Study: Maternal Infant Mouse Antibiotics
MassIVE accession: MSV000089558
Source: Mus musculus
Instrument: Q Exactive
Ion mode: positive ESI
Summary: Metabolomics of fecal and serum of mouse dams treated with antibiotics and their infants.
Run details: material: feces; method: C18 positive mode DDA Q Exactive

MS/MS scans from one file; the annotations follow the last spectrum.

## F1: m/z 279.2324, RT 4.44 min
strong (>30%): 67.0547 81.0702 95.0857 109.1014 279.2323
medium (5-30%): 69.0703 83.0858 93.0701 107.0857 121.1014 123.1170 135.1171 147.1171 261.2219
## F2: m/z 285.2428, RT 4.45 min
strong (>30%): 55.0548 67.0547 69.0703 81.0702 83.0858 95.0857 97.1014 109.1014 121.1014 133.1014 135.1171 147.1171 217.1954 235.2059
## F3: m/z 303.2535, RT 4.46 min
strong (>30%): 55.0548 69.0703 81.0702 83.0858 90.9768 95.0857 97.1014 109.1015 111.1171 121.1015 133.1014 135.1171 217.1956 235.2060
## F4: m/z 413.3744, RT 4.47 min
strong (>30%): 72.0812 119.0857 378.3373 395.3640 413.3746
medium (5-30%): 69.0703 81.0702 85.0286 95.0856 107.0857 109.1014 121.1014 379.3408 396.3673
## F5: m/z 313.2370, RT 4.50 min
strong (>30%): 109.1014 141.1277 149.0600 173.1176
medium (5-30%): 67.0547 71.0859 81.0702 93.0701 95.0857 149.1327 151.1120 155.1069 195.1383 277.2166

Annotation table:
F1 (279.2324): Ion formula C18H31O2+; adduct and structure open. Class: Fatty Acyls.
Peak assignments: 67.0547 = C5H7+; 69.0703 = C5H9+; 81.0702 = C6H9+; 83.0858 = C6H11+; 93.0701 = C7H9+; 95.0857 = C7H11+; 107.0857 = C8H11+; 109.1014 = C8H13+; 123.1170 = C9H15+; 135.1171 = C10H15+; 147.1171 = C11H15+; 261.2219 = C18H29O+ (loss of H2O); 279.2323 = C18H31O2+ precursor
F2 (285.2428): Ion formula C17H33O3+; adduct and structure open. Confidence 1.00.
Peak assignments: 55.0548 = C4H7+; 67.0547 = C5H7+; 69.0703 = C5H9+; 81.0702 = C6H9+; 83.0858 = C6H11+; 95.0857 = C7H11+; 97.1014 = C7H13+; 109.1014 = C8H13+; 133.1014 = C10H13+; 135.1171 = C10H15+; 147.1171 = C11H15+; 217.1954 = C16H25+ (loss of CH8O3); 235.2059 = C16H27O+ (loss of CH6O2)
F3 (303.2535): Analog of Nephrosteranic acid (CCCCCCCCCCCC1OC(=O)C(C)C1C(=O)O); mass difference +4.0313, +H4. Ion C17H35O4+, neutral C17H34O4. The formula is firmer than the structure.
Peak assignments: 55.0548 = C4H7+; 69.0703 = C5H9+; 81.0702 = C6H9+; 83.0858 = C6H11+; 95.0857 = C7H11+; 97.1014 = C7H13+; 109.1015 = C8H13+; 111.1171 = C8H15+; 133.1014 = C10H13+; 135.1171 = C10H15+; 217.1956 = C16H25+ (loss of CH10O4); 235.2060 = C16H27O+ (loss of CH8O3)
F4 (413.3744): Likely formula C24H48N2O3 ([M+H]+, ion C24H49N2O3+). Confidence 0.73.
Peak assignments: 69.0703 = C5H9+; 72.0812 = C4H10N+; 81.0702 = C6H9+; 85.0286 = C4H5O2+; 95.0856 = C7H11+; 107.0857 = C8H11+; 109.1014 = C8H13+; 119.0857 = C9H11+; 378.3373 = C24H44NO2+ (loss of H2O + NH3); 395.3640 = C24H47N2O2+ (loss of H2O); 413.3746 = C24H49N2O3+ precursor
F5 (313.2370): Best ion formula, uncertain: C18H33O4+.
Peak assignments: 67.0547 = C5H7+; 71.0859 = C5H11+; 81.0702 = C6H9+; 93.0701 = C7H9+; 95.0857 = C7H11+; 109.1014 = C8H13+; 141.1277 = C9H17O+; 149.0600 = C9H9O2+; 149.1327 = C11H17+; 151.1120 = C10H15O+; 155.1069 = C9H15O2+; 173.1176 = C9H17O3+; 195.1383 = C12H19O2+; 277.2166 = C18H29O2+ (loss of 2 H2O)
